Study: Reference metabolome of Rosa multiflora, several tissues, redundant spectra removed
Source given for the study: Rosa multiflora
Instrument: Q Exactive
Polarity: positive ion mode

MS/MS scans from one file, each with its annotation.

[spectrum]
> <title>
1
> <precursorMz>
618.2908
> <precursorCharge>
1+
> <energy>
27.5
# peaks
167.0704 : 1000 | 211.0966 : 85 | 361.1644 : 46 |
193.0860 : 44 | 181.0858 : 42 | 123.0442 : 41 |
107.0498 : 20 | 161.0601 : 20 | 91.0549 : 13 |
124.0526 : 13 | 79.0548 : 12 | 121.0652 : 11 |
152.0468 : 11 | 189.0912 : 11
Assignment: Likely formula C32H40O11 ([M+NH4]+, ion C32H44NO11+).
Assigned peaks: 361.1644: C20H25O6+ | 211.0966: C11H15O4+ | 193.0860: C11H13O3+ | 181.0858: C10H13O3+ | 167.0704: C9H11O3+ | 123.0442: C7H7O2+

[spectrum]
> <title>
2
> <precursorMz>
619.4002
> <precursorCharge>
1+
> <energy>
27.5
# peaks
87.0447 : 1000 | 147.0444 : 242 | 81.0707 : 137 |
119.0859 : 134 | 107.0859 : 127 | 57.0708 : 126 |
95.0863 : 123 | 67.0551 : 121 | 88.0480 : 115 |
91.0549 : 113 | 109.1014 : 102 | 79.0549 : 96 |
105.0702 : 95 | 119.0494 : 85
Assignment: Likely formula C39H54O6 ([M+H]+, ion C39H55O6+).
Assigned peaks: 147.0444: C9H7O2+ | 119.0859: C9H11+ | 119.0494: C8H7O+ | 109.1014: C8H13+ | 107.0859: C8H11+ | 105.0702: C8H9+ | 95.0863: C7H11+ | 91.0549: C7H7+ | 87.0447: C4H7O2+ | 81.0707: C6H9+ | 79.0549: C6H7+ | 67.0551: C5H7+ | 57.0708: C4H9+

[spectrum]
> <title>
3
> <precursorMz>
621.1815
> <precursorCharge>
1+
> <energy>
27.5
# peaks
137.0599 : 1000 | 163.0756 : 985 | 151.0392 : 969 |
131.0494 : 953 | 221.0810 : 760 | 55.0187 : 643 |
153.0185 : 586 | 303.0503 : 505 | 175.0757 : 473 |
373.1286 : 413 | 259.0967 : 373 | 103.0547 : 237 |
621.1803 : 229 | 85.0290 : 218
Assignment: Best ion formula, uncertain: C29H33O15+.
Assigned peaks: 621.1803: C29H33O15+ precursor | 373.1286: C20H21O7+ | 303.0503: C15H11O7+ | 259.0967: C15H15O4+ | 221.0810: C12H13O4+ | 175.0757: C11H11O2+ | 163.0756: C10H11O2+ | 153.0185: C7H5O4+ | 151.0392: C8H7O3+ | 137.0599: C8H9O2+ | 131.0494: C9H7O+ | 103.0547: C8H7+ | 85.0290: C4H5O2+ | 55.0187: C3H3O+

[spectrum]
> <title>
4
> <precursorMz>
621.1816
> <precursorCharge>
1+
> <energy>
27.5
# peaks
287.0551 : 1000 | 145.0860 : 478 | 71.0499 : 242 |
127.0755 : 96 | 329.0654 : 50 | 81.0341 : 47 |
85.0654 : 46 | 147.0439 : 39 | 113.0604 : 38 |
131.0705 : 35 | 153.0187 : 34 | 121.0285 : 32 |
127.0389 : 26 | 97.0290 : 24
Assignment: The ion is C29H33O15+. Class: Flavonoids.
Assigned peaks: 329.0654: C17H13O7+ | 287.0551: C15H11O6+ | 145.0860: C7H13O3+ | 127.0755: C7H11O2+ | 85.0654: C5H9O+ | 81.0341: C5H5O+ | 71.0499: C4H7O+

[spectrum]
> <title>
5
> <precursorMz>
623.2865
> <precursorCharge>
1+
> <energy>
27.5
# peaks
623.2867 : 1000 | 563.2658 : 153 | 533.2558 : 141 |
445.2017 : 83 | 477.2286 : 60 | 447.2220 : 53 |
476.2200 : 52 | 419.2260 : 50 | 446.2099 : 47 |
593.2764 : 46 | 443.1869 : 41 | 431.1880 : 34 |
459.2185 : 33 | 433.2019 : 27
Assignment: Likely formula C36H38N4O6 ([M+H]+, ion C36H39N4O6+). Class: Tetrapyrroles and derivatives.
Assigned peaks: 623.2867: C36H39N4O6+ precursor | 593.2764: C35H37N4O5+ | 563.2658: C34H35N4O4+ | 533.2558: C33H33N4O3+ | 431.1880: C28H23N4O+ | 419.2260: C30H29NO+•

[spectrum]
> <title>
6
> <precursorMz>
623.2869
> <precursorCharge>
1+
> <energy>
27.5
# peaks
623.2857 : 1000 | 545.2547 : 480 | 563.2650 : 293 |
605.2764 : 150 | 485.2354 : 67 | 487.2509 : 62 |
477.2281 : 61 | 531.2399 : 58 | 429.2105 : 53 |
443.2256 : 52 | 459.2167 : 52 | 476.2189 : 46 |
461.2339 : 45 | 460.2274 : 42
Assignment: Likely formula C36H38N4O6 ([M+H]+, ion C36H39N4O6+). Class: Tetrapyrroles and derivatives.
Chance of each structure for C36H38N4O6 [M+H]+: C=Cc1c(C)c2cc3nc(cc4nc(cc5[nH]c(cc1[nH]2)c(C)c5CCC(=O)O)C(CCC(=O)O)=C4C)C(C)=C3C(C)OC(C)=O, p=10% | C=Cc1c(C)c2cc3nc(cc4nc(cc5[nH]c(cc1[nH]2)c(C)c5C(C)OC(C)=O)C(C)=C4CCC(=O)O)C(CCC(=O)O)=C3C, p=5% | other, p=85%
Assigned peaks: 623.2857: C36H39N4O6+ precursor | 605.2764: C36H37N4O5+ | 563.2650: C34H35N4O4+ | 545.2547: C34H33N4O3+ | 531.2399: C33H31N4O3+ | 487.2509: C32H31N4O+ | 485.2354: C32H29N4O+ | 476.2189: C27H30N3O5+ | 461.2339: C30H29N4O+ | 460.2274: C32H30NO2+ | 459.2167: C29H31O5+ | 443.2256: C32H29NO+• | 429.2105: C31H27NO+•

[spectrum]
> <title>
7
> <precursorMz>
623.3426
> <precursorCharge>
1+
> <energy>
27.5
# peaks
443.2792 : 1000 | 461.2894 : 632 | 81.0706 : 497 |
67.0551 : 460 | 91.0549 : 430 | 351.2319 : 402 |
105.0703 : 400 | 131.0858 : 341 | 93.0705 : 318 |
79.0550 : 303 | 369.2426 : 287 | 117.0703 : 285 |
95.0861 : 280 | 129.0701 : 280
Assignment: The ion is C33H51O11+.
Assigned peaks: 461.2894: C27H41O6+ | 443.2792: C27H39O5+ | 369.2426: C24H33O3+ | 351.2319: C24H31O2+ | 131.0858: C10H11+ | 129.0701: C10H9+ | 117.0703: C9H9+ | 105.0703: C8H9+ | 95.0861: C7H11+ | 93.0705: C7H9+ | 91.0549: C7H7+ | 81.0706: C6H9+ | 79.0550: C6H7+ | 67.0551: C5H7+

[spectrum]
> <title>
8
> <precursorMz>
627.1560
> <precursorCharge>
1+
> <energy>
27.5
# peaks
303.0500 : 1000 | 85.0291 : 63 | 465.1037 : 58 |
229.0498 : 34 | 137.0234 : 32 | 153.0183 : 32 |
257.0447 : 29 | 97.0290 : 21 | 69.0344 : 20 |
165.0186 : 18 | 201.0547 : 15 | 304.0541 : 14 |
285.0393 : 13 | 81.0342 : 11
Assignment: Quercetin 3-O-sophoroside, O=c1c(OC2OC(CO)C(O)C(O)C2OC2OC(CO)C(O)C(O)C2O)c(-c2ccc(O)c(O)c2)oc2cc(O)cc(O)c12 or a close isomer (C27H30O17, [M+H]+). Class: Flavonoids.
Chance of each structure for C27H30O17 [M+H]+: q-Gal-glu, O=c1c(OC2OC(CO)C(O)C(O)C2O)c(-c2ccc(O)c(O)c2)oc2cc(OC3OC(CO)C(O)C(O)C3O)cc(O)c12, p=24% | Quercetin 3-gentiobioside, O=c1c(OC2OC(COC3OC(CO)C(O)C(O)C3O)C(O)C(O)C2O)c(-c2ccc(O)c(O)c2)oc2cc(O)cc(O)c12, p=7% | Quercetin 3-O-sophoroside, O=c1c(OC2OC(CO)C(O)C(O)C2OC2OC(CO)C(O)C(O)C2O)c(-c2ccc(O)c(O)c2)oc2cc(O)cc(O)c12, p=7% | Quercetin-3,4'-O-di-beta-glucoside, O=c1c(OC2OC(CO)C(O)C(O)C2O)c(-c2ccc(OC3OC(CO)C(O)C(O)C3O)c(O)c2)oc2cc(O)cc(O)c12, p=4% | Quercetin 3-beta-laminaribioside, O=c1c(OC2OC(CO)C(O)C(OC3OC(CO)C(O)C(O)C3O)C2O)c(-c2ccc(O)c(O)c2)oc2cc(O)cc(O)c12, p=4% | other, p=54%
Assigned peaks: 465.1037: C21H21O12+ | 303.0500: C15H11O7+ | 85.0291: C4H5O2+

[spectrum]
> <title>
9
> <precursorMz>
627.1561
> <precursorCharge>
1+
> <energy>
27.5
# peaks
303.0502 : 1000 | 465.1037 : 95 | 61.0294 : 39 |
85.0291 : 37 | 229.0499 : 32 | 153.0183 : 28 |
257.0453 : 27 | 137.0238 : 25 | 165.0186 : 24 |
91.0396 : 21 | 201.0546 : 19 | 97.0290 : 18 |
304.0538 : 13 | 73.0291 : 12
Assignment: Quercetin 3-O-sophoroside, O=c1c(OC2OC(CO)C(O)C(O)C2OC2OC(CO)C(O)C(O)C2O)c(-c2ccc(O)c(O)c2)oc2cc(O)cc(O)c12 or a close isomer (C27H30O17, [M+H]+).
Chance of each structure for C27H30O17 [M+H]+: q-Gal-glu, O=c1c(OC2OC(CO)C(O)C(O)C2O)c(-c2ccc(O)c(O)c2)oc2cc(OC3OC(CO)C(O)C(O)C3O)cc(O)c12, p=24% | Quercetin 3-gentiobioside, O=c1c(OC2OC(COC3OC(CO)C(O)C(O)C3O)C(O)C(O)C2O)c(-c2ccc(O)c(O)c2)oc2cc(O)cc(O)c12, p=7% | Quercetin 3-O-sophoroside, O=c1c(OC2OC(CO)C(O)C(O)C2OC2OC(CO)C(O)C(O)C2O)c(-c2ccc(O)c(O)c2)oc2cc(O)cc(O)c12, p=7% | Quercetin-3,4'-O-di-beta-glucoside, O=c1c(OC2OC(CO)C(O)C(O)C2O)c(-c2ccc(OC3OC(CO)C(O)C(O)C3O)c(O)c2)oc2cc(O)cc(O)c12, p=4% | Quercetin 3-beta-laminaribioside, O=c1c(OC2OC(CO)C(O)C(OC3OC(CO)C(O)C(O)C3O)C2O)c(-c2ccc(O)c(O)c2)oc2cc(O)cc(O)c12, p=4% | other, p=54%
Assigned peaks: 465.1037: C21H21O12+ | 303.0502: C15H11O7+

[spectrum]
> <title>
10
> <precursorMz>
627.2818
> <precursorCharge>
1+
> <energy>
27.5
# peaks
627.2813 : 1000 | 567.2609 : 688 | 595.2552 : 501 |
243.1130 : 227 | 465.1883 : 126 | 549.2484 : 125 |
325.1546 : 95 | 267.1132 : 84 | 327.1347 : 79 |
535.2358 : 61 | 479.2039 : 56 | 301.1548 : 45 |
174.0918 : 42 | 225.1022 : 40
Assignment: Likely formula C35H38N4O7 ([M+H]+, ion C35H39N4O7+). Class: Tetrapyrroles and derivatives.
Chance of each structure for C35H38N4O7 [M+H]+: C=CC1=C(C)C(=CC2=NC(=C3c4[nH]c(Cc5[nH]c(C=O)c(C)c5CC)c(C)c4C(=O)C3C(=O)OC)C(CCC(=O)O)C2C)NC1=O, p=11% | other, p=89%
Assigned peaks: 627.2813: C35H39N4O7+ precursor | 595.2552: C34H35N4O6+ | 567.2609: C33H35N4O5+ | 549.2484: C30H35N3O7+• | 535.2358: C32H31N4O4+ | 327.1347: C18H19N2O4+ | 325.1546: C19H21N2O3+ | 301.1548: C17H21N2O3+ | 267.1132: C16H15N2O2+ | 243.1130: C14H15N2O2+ | 225.1022: C14H13N2O+ | 174.0918: C11H12NO+

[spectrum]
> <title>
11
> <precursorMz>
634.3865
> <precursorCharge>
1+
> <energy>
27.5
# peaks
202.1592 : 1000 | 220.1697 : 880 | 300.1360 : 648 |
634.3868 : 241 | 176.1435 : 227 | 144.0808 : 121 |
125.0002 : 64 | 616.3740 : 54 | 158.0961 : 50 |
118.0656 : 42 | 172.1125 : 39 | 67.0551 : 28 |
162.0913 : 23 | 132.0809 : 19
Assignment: Ion C35H57NO7P+; neutral C35H56NO7P, RDBE 9; structure open.
Assigned peaks: 634.3868: C35H57NO7P+ precursor | 300.1360: C14H23NO4P+ | 220.1697: C14H22NO+ | 202.1592: C14H20N+ | 176.1435: C12H18N+ | 158.0961: C11H12N+ | 144.0808: C10H10N+ | 125.0002: C2H6O4P+ | 118.0656: C8H8N+

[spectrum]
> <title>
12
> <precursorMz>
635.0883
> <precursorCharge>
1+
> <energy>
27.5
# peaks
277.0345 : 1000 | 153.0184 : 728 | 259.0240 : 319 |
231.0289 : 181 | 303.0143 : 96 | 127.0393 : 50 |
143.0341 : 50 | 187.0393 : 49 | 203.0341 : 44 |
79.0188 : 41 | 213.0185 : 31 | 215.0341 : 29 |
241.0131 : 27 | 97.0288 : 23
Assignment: The ion is C27H23O18+.
Assigned peaks: 277.0345: C13H9O7+ | 259.0240: C13H7O6+ | 231.0289: C12H7O5+ | 203.0341: C11H7O4+ | 187.0393: C11H7O3+ | 153.0184: C7H5O4+ | 143.0341: C6H7O4+ | 127.0393: C6H7O3+ | 79.0188: C5H3O+
